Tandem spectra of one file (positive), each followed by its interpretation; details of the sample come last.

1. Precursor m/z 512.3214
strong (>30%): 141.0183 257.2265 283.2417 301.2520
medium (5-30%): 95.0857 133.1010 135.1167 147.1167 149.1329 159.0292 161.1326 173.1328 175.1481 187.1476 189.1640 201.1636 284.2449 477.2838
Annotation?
C27H46NO8+; most likely C27H42O8 as [M+NH4]+. No structure assigned. Likely class: Steroids and steroid derivatives. Retention time: 4.8 min.
Chance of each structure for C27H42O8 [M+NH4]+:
CC(=O)C1CCC2C3CCC4CC(OC5OC(C(=O)O)C(O)C(O)C5O)CCC4(C)C3CCC12C (in silico) 0.19
something else 0.81
Annotated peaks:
95.0857 C7H11+
133.1010 C10H13+
135.1167 C10H15+
141.0183 C6H5O4+
147.1167 C11H15+
149.1329 C11H17+
159.0292 C6H7O5+
161.1326 C12H17+
173.1328 C13H17+
175.1481 C13H19+
187.1476 C14H19+
189.1640 C14H21+
201.1636 C15H21+
257.2265 C19H29+
283.2417 C21H31+
301.2520 C21H33O+
477.2838 C27H41O7+ (loss of H2O + NH3)

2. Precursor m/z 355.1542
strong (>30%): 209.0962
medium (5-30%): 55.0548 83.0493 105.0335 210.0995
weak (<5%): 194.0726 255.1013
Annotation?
Best ion formula, uncertain: C21H23O5+. Retention time: 4.8 min.
Annotated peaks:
55.0548 C4H7+
83.0493 C5H7O+
105.0335 C7H5O+
209.0962 C15H13O+

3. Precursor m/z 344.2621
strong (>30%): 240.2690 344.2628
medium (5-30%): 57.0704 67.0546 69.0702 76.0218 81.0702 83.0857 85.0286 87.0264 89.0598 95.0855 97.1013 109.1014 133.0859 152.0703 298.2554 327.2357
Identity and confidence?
C19H38NO2S+; most likely C19H37NO2S as [M+H]+. No structure assigned. Likely class: Carboxylic acids and derivatives. Retention time: 5.6 min.
Chance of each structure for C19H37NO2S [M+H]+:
CCCCCCCCCCCCCCCC1NC(C(=O)O)CS1 (in silico) 0.21
something else 0.79
Annotated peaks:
57.0704 C4H9+
67.0546 C5H7+
69.0702 C5H9+
76.0218 C2H6NS+
81.0702 C6H9+
83.0857 C6H11+
85.0286 C4H5O2+
87.0264 C4H7S+
95.0855 C7H11+
97.1013 C7H13+
109.1014 C8H13+
240.2690 C16H34N+
298.2554 C18H36NS+ (loss of CH2O2)
327.2357 C19H35O2S+ (loss of NH3)
344.2628 precursor

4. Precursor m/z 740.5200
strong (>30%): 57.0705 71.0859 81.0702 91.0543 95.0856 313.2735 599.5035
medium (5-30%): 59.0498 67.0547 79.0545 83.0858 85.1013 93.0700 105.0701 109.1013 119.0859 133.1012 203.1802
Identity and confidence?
Lipid: PE 36:4 (C41H74NO8P, [M+H]+). Only the total of carbons and double bonds is known. Retention time: 5.6 min.
Annotated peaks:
57.0705 C4H9+
59.0498 C3H7O+
67.0547 C5H7+
71.0859 C5H11+
79.0545 C6H7+
81.0702 C6H9+
83.0858 C6H11+
85.1013 C6H13+
91.0543 C7H7+
93.0700 C7H9+
95.0856 C7H11+
105.0701 C8H9+
109.1013 C8H13+
119.0859 C9H11+
133.1012 C10H13+
203.1802 C15H23+
313.2735 C19H37O3+
599.5035 C39H67O4+

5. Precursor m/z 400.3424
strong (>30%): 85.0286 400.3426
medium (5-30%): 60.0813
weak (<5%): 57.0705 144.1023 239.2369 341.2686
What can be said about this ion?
Ion formula C23H46NO4+; adduct and structure open. Likely class: Fatty Acyls. Retention time: 5.4 min.
Annotated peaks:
60.0813 C3H10N+
85.0286 C4H5O2+
341.2686 C20H37O4+ (loss of C3H9N)
400.3426 precursor

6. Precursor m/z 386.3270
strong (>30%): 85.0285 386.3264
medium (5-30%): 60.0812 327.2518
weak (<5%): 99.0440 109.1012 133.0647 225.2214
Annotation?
[M+H]+ of CAR 15:0, C22H43NO4 (rule-based lipid annotation). Retention time: 5.2 min.
Annotated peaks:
60.0812 C3H10N+
85.0285 C4H5O2+
225.2214 C15H29O+
327.2518 C19H35O4+ (loss of C3H9N)
386.3264 precursor

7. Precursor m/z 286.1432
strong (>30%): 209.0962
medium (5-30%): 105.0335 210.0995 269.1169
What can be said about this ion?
Ion formula C17H20NO3+; adduct and structure open. Retention time: 4.9 min.
Annotated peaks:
105.0335 C7H5O+
209.0962 C15H13O+ (loss of C2H7NO2)
269.1169 C17H17O3+ (loss of NH3)

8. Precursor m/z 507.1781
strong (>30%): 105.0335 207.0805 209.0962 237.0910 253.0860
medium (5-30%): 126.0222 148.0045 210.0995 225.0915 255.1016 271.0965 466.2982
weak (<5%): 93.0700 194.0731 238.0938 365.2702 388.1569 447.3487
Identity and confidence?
Unknown. Retention time: 5.2 min.

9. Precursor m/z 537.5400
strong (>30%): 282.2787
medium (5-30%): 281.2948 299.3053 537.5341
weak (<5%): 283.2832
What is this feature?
No annotation. Retention time: 6.2 min.

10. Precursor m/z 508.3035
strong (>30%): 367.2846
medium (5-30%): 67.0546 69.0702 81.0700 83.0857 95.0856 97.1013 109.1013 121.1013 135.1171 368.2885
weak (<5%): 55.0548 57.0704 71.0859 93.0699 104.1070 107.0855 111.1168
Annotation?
Ion formula C24H47NO8P+; adduct and structure open. Likely class: Glycerophospholipids. Retention time: 5.3 min.
Annotated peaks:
67.0546 C5H7+
69.0702 C5H9+
81.0700 C6H9+
83.0857 C6H11+
95.0856 C7H11+
97.1013 C7H13+
109.1013 C8H13+
121.1013 C9H13+
135.1171 C10H15+
367.2846 C22H39O4+

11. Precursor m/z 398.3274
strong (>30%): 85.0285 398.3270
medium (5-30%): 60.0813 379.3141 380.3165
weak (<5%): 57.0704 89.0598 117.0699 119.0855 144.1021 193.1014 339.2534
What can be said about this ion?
CAR 16:1, C23H43NO4, [M+H]+; acylcarnitine by its class-specific fragments. Double-bond position and branching are not determined. Retention time: 5.2 min.
Annotated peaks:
60.0813 C3H10N+
85.0285 C4H5O2+
339.2534 C20H35O4+ (loss of C3H9N)
380.3165 C23H42NO3+ (loss of H2O)
398.3270 precursor

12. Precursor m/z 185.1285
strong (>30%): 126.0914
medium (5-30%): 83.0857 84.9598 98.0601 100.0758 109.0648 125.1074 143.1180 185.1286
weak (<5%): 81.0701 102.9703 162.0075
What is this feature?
Best ion formula, uncertain: C9H17N2O2+. Retention time: 4.7 min.
Annotated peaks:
83.0857 C6H11+
98.0601 C5H8NO+ (loss of C4H9NO)
100.0758 C5H10NO+ (loss of C4H7NO)
109.0648 C7H9O+ (loss of C2H8N2O)
125.1074 C7H13N2+ (loss of C2H4O2)
126.0914 C7H12NO+ (loss of C2H5NO)
143.1180 C7H15N2O+ (loss of C2H2O)
185.1286 precursor

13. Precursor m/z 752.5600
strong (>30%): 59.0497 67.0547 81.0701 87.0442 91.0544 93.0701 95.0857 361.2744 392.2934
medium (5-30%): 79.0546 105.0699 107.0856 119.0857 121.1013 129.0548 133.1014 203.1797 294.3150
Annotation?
Ion formula C43H79NO7P+; adduct and structure open. Likely class: Glycerophospholipids. Retention time: 5.6 min.
Annotated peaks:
59.0497 C3H7O+
67.0547 C5H7+
79.0546 C6H7+
81.0701 C6H9+
87.0442 C4H7O2+
91.0544 C7H7+
93.0701 C7H9+
95.0857 C7H11+
105.0699 C8H9+
107.0856 C8H11+
119.0857 C9H11+
121.1013 C9H13+
129.0548 C6H9O3+
133.1014 C10H13+
203.1797 C15H23+
294.3150 C20H40N+
361.2744 C23H37O3+

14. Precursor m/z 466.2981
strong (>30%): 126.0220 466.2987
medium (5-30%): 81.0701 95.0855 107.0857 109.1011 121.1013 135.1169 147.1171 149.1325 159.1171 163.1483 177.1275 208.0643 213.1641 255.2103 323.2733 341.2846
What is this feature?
[M+H-H2O]+ of Taurolithocholic acid (C26H45NO5S); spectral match. C12CCC(C(C)CCC(=O)NCCS(=O)(=O)O)C1(C)CCC1C2CCC2CC(O)CCC21C. Compound class: Lipids and lipid-like molecules > Steroids and steroid derivatives. Retention time: 4.9 min.
Annotated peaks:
81.0701 C6H9+
95.0855 C7H11+
107.0857 C8H11+
109.1011 C8H13+
121.1013 C9H13+
126.0220 C2H8NO3S+
135.1169 C10H15+
147.1171 C11H15+
149.1325 C11H17+
159.1171 C12H15+
163.1483 C12H19+
177.1275 C12H17O+
208.0643 C7H14NO4S+
213.1641 C16H21+
323.2733 C24H35+
341.2846 C24H37O+
466.2987 precursor

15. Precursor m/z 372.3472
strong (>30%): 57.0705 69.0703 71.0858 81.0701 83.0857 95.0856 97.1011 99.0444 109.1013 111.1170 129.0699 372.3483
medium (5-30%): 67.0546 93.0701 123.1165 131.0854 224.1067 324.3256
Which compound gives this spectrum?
Ion formula C22H46NO3+; adduct and structure open. Retention time: 5.3 min.
Annotated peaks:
57.0705 C4H9+
67.0546 C5H7+
69.0703 C5H9+
71.0858 C5H11+
81.0701 C6H9+
83.0857 C6H11+
93.0701 C7H9+
95.0856 C7H11+
97.1011 C7H13+
99.0444 C5H7O2+
109.1013 C8H13+
111.1170 C8H15+
123.1165 C9H15+
131.0854 C10H11+
324.3256 C21H42NO+ (loss of CH4O2)
372.3483 precursor

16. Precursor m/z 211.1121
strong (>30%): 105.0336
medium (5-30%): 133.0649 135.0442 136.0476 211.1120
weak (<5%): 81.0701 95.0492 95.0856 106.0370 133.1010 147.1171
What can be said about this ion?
C15H15O+; most likely C15H14O as [M+H]+. No structure assigned. Likely class: Benzene and substituted derivatives. Retention time: 5.2 min.
Annotated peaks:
105.0336 C7H5O+
133.0649 C9H9O+ (loss of C6H6)
211.1120 precursor

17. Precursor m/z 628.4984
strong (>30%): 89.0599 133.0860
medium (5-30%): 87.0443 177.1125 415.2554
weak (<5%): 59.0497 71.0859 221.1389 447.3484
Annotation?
C32H70NO10+; most likely C32H66O10 as [M+NH4]+. No structure assigned. Likely class: Organooxygen compounds. Retention time: 5.7 min.
Chance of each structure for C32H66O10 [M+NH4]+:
CCCCCCCCCCCCCCOCCOCCOCCOCCOCCOCCOCCOCCOCCO 0.50
something else 0.50
Annotated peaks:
87.0443 C4H7O2+
89.0599 C4H9O2+
133.0860 C6H13O3+
177.1125 C8H17O4+
415.2554 C18H39O10+

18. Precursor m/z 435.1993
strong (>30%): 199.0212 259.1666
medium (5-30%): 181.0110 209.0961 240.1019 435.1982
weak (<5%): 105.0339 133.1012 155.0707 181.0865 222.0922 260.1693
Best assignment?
C21H32NaO8+; most likely C21H32O8 as [M+Na]+. No structure assigned. Retention time: 4.8 min.
Annotated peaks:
181.0110 C6H6NaO5+
199.0212 C6H8NaO6+
209.0961 C15H13O+
259.1666 C15H24NaO2+
435.1982 precursor

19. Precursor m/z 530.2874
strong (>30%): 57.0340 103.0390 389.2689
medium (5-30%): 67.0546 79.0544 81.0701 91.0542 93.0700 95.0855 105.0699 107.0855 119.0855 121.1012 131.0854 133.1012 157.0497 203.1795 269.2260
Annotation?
Ion formula C26H45NO8P+; adduct and structure open. Likely class: Glycerophospholipids. Retention time: 5.1 min.
Annotated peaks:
57.0340 C3H5O+
67.0546 C5H7+
79.0544 C6H7+
81.0701 C6H9+
91.0542 C7H7+
93.0700 C7H9+
95.0855 C7H11+
103.0390 C4H7O3+
105.0699 C8H9+
107.0855 C8H11+
119.0855 C9H11+
121.1012 C9H13+
131.0854 C10H11+
133.1012 C10H13+
157.0497 C7H9O4+
203.1795 C15H23+
269.2260 C20H29+
389.2689 C24H37O4+

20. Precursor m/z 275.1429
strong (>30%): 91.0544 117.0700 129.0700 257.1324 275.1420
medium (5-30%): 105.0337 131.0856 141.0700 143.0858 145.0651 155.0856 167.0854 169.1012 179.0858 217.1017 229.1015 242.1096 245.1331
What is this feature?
Ion formula C20H19O+; adduct and structure open. Retention time: 5.4 min.
Annotated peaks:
91.0544 C7H7+
105.0337 C7H5O+
117.0700 C9H9+
129.0700 C10H9+
131.0856 C10H11+
141.0700 C11H9+
143.0858 C11H11+
145.0651 C10H9O+
155.0856 C12H11+
167.0854 C13H11+
169.1012 C13H13+
179.0858 C14H11+ (loss of C6H8O)
217.1017 C17H13+ (loss of C3H6O)
229.1015 C18H13+ (loss of C2H6O)
242.1096 C19H14+•
245.1331 C19H17+ (loss of CH2O)
257.1324 C20H17+ (loss of H2O)
275.1420 precursor

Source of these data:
Organism: Homo sapiens
Mass spectrometer: Q Exactive
Clinical group: healthy
Method: C18 positive ESI, Q Exactive
Material: urine
Extract: methanol
Dataset: Amerindians UrbanizationGradient
